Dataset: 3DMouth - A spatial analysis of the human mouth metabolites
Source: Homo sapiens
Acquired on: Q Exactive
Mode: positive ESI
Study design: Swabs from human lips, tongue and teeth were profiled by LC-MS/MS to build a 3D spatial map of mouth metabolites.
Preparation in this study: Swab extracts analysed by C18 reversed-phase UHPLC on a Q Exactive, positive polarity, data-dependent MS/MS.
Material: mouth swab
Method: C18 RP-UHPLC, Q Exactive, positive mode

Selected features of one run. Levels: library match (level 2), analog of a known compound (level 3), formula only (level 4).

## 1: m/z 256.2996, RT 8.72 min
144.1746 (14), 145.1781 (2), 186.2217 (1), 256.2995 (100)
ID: The ion is C17H38N+.
Fragment ions: 256.2995 = C17H38N+ (precursor) | 186.2217 = C12H28N+ | 144.1746 = C9H22N+

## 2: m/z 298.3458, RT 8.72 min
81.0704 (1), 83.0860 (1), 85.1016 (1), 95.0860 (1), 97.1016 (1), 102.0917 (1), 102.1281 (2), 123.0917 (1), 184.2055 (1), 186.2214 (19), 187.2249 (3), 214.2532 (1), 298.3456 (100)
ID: The ion is C20H44N+. Likely class: Organonitrogen compounds.
Fragment ions: 298.3456 = C20H44N+ (precursor) | 186.2214 = C12H28N+ | 102.1281 = C6H16N+

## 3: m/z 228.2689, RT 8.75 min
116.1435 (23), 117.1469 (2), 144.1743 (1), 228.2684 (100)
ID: The ion is C15H34N+.
Fragment ions: 228.2684 = C15H34N+ (precursor) | 116.1435 = C7H18N+

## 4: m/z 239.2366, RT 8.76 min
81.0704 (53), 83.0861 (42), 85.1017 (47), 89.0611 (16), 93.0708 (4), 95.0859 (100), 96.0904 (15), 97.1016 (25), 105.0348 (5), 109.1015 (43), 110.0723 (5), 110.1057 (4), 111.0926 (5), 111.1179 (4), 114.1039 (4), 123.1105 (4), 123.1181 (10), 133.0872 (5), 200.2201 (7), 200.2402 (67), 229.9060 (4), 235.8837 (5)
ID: The ion is C16H31O+.
Fragment ions: 123.1181 = C9H15+ | 111.1179 = C8H15+ | 109.1015 = C8H13+ | 97.1016 = C7H13+ | 95.0859 = C7H11+ | 85.1017 = C6H13+ | 83.0861 = C6H11+ | 81.0704 = C6H9+

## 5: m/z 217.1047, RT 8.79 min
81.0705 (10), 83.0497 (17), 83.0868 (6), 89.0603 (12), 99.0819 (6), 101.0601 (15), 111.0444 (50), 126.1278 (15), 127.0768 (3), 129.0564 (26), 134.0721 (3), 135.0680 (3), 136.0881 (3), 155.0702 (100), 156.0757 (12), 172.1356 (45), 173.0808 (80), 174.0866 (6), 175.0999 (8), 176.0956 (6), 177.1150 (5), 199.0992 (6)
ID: The ion is C10H17O5+.
Fragment ions: 199.0992 = C10H15O4+ | 173.0808 = C8H13O4+ | 155.0702 = C8H11O3+ | 129.0564 = C6H9O3+ | 111.0444 = C6H7O2+ | 101.0601 = C5H9O2+ | 99.0819 = C6H11O+ | 89.0603 = C4H9O2+ | 83.0868 = C6H11+ | 83.0497 = C5H7O+ | 81.0705 = C6H9+

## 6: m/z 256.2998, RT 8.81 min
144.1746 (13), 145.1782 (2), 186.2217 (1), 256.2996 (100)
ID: The ion is C17H38N+. Likely class: Organonitrogen compounds.
Fragment ions: 256.2996 = C17H38N+ (precursor) | 186.2217 = C12H28N+ | 144.1746 = C9H22N+

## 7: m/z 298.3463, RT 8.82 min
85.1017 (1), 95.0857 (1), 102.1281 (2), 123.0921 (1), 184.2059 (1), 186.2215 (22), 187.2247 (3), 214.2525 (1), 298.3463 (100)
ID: The ion is C20H44N+. Likely class: Organonitrogen compounds.
Fragment ions: 298.3463 = C20H44N+ (precursor) | 186.2215 = C12H28N+ | 102.1281 = C6H16N+

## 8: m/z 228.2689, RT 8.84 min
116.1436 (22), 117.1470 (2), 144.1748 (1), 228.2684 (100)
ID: The ion is C15H34N+. Likely class: Organonitrogen compounds.
Fragment ions: 228.2684 = C15H34N+ (precursor) | 116.1436 = C7H18N+

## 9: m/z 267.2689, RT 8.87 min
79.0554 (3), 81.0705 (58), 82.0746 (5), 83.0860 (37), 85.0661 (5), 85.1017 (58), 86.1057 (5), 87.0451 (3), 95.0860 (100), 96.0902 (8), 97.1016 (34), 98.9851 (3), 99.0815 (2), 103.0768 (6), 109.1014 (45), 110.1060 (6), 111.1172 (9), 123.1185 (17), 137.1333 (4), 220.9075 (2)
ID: The ion is C18H35O+. Likely class: Fatty Acyls.
Chance of each structure for C18H36O2 [M+H-H2O]+: stearic acid, CCCCCCCCCCCCCCCCCC(=O)O (10%) | something else (90%)
Fragment ions: 123.1185 = C9H15+ | 111.1172 = C8H15+ | 109.1014 = C8H13+ | 97.1016 = C7H13+ | 95.0860 = C7H11+ | 85.1017 = C6H13+ | 85.0661 = C5H9O+ | 83.0860 = C6H11+ | 81.0705 = C6H9+

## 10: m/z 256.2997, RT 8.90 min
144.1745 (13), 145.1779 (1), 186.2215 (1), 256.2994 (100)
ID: The ion is C17H38N+.
Fragment ions: 256.2994 = C17H38N+ (precursor) | 186.2215 = C12H28N+ | 144.1745 = C9H22N+

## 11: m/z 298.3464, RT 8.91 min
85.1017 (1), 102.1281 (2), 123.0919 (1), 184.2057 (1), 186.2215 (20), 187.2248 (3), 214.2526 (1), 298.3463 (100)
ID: The ion is C20H44N+.
Fragment ions: 298.3463 = C20H44N+ (precursor) | 186.2215 = C12H28N+ | 102.1281 = C6H16N+

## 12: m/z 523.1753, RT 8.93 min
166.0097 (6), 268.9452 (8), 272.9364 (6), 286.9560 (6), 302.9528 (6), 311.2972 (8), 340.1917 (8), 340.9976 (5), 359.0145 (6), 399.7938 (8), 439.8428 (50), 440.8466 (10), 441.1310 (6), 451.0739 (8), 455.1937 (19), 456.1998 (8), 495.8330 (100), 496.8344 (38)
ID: No confident match or formula.

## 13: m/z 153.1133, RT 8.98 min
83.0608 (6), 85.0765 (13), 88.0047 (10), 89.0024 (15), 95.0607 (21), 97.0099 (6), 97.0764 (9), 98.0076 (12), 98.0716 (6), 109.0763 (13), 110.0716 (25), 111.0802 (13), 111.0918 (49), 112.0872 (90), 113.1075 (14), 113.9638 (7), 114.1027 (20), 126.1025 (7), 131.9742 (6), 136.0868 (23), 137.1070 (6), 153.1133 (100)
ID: The ion is C7H13N4+.
Fragment ions: 153.1133 = C7H13N4+ (precursor) | 136.0868 = C7H10N3+ | 126.1025 = C6H12N3+ | 114.1027 = C5H12N3+ | 113.1075 = C6H13N2+ | 112.0872 = C5H10N3+ | 111.0918 = C6H11N2+ | 110.0716 = C5H8N3+ | 109.0763 = C6H9N2+ | 98.0716 = C4H8N3+ | 97.0764 = C5H9N2+ | 95.0607 = C5H7N2+ | 85.0765 = C4H9N2+ | 83.0608 = C4H7N2+

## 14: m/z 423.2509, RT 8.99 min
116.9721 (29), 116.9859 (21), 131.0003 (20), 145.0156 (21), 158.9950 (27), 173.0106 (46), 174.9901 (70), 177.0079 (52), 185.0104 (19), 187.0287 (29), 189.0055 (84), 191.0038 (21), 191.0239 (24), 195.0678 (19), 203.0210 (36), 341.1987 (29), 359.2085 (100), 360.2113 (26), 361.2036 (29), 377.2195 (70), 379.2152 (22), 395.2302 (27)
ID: Unknown.

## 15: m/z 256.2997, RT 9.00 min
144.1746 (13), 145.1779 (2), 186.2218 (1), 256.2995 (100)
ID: The ion is C17H38N+. Likely class: Organonitrogen compounds.
Fragment ions: 256.2995 = C17H38N+ (precursor) | 186.2218 = C12H28N+ | 144.1746 = C9H22N+

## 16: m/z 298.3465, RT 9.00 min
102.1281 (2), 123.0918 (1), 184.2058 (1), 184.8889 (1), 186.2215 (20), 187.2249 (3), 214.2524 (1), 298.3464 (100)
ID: The ion is C20H44N+.
Fragment ions: 298.3464 = C20H44N+ (precursor) | 186.2215 = C12H28N+ | 102.1281 = C6H16N+

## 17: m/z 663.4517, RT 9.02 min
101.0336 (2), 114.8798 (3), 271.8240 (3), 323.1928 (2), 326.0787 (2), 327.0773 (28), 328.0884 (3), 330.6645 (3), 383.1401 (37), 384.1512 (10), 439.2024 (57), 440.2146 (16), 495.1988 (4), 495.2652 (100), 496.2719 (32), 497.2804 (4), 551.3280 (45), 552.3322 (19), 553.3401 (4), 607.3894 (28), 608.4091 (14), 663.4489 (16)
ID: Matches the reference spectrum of Tris(2,4-di-tert-butylphenyl)phosphate. Formula C42H63O4P, ion [M+H]+, structure CC(C)(C)c1ccc(OP(=O)(Oc2ccc(C(C)(C)C)cc2C(C)(C)C)Oc2ccc(C(C)(C)C)cc2C(C)(C)C)c(C(C)(C)C)c1.
Fragment ions: 663.4489 = C42H64O4P+ (precursor) | 607.3894 = C38H56O4P+ | 551.3280 = C34H48O4P+ | 495.2652 = C30H40O4P+ | 439.2024 = C26H32O4P+ | 383.1401 = C22H24O4P+ | 327.0773 = C18H16O4P+

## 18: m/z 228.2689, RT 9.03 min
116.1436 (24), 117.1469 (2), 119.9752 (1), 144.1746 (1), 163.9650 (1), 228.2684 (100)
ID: The ion is C15H34N+.
Fragment ions: 228.2684 = C15H34N+ (precursor) | 116.1436 = C7H18N+

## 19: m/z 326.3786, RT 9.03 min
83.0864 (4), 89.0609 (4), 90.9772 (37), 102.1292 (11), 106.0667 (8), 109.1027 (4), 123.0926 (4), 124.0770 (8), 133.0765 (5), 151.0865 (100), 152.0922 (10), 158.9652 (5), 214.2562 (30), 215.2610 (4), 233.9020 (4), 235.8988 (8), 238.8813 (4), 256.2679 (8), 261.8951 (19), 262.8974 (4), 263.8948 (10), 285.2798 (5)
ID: No confident match or formula.

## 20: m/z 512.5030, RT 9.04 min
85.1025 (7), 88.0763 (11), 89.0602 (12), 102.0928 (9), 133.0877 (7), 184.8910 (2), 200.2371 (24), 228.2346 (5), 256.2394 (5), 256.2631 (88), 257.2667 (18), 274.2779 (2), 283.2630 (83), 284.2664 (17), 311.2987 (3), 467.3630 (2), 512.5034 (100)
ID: The ion is C32H66NO3+.
Fragment ions: 512.5034 = C32H66NO3+ (precursor) | 283.2630 = C18H35O2+ | 256.2631 = C16H34NO+ | 228.2346 = C14H30NO+ | 200.2371 = C13H30N+ | 102.0928 = C5H12NO+ | 88.0763 = C4H10NO+ | 85.1025 = C6H13+

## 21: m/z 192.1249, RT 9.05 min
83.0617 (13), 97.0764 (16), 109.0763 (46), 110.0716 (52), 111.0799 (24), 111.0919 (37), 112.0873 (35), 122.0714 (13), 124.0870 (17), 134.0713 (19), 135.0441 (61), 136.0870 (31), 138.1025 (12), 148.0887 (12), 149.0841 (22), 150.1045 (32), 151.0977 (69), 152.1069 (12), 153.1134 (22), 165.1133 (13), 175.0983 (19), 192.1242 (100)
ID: The ion is C9H14N5+.
Fragment ions: 192.1242 = C9H14N5+ (precursor) | 175.0983 = C9H11N4+ | 165.1133 = C8H13N4+ | 153.1134 = C7H13N4+ | 151.0977 = C7H11N4+ | 150.1045 = C8H12N3+ | 149.0841 = C7H9N4+ | 148.0887 = C8H10N3+ | 138.1025 = C7H12N3+ | 136.0870 = C7H10N3+ | 134.0713 = C7H8N3+ | 124.0870 = C6H10N3+ | 122.0714 = C6H8N3+ | 112.0873 = C5H10N3+ | 111.0919 = C6H11N2+ | 110.0716 = C5H8N3+ | 109.0763 = C6H9N2+ | 97.0764 = C5H9N2+ | 83.0617 = C4H7N2+

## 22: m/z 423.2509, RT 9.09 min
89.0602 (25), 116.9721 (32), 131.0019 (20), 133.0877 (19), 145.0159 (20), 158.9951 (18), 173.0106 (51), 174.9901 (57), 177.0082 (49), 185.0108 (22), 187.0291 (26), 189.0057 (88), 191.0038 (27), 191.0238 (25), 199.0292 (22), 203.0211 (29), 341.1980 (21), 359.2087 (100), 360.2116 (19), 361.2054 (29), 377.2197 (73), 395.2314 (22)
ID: No annotation.

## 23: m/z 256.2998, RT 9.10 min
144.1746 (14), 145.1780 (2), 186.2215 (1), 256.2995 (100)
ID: The ion is C17H38N+.
Fragment ions: 256.2995 = C17H38N+ (precursor) | 186.2215 = C12H28N+ | 144.1746 = C9H22N+

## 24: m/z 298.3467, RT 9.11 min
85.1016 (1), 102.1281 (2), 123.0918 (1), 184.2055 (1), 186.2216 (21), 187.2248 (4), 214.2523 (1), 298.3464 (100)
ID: The ion is C20H44N+. Likely class: Organonitrogen compounds.
Fragment ions: 298.3464 = C20H44N+ (precursor) | 186.2216 = C12H28N+ | 102.1281 = C6H16N+

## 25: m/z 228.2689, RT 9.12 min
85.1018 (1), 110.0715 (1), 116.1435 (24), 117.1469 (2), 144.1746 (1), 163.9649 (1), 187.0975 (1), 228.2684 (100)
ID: The ion is C15H34N+.
Fragment ions: 228.2684 = C15H34N+ (precursor) | 116.1435 = C7H18N+
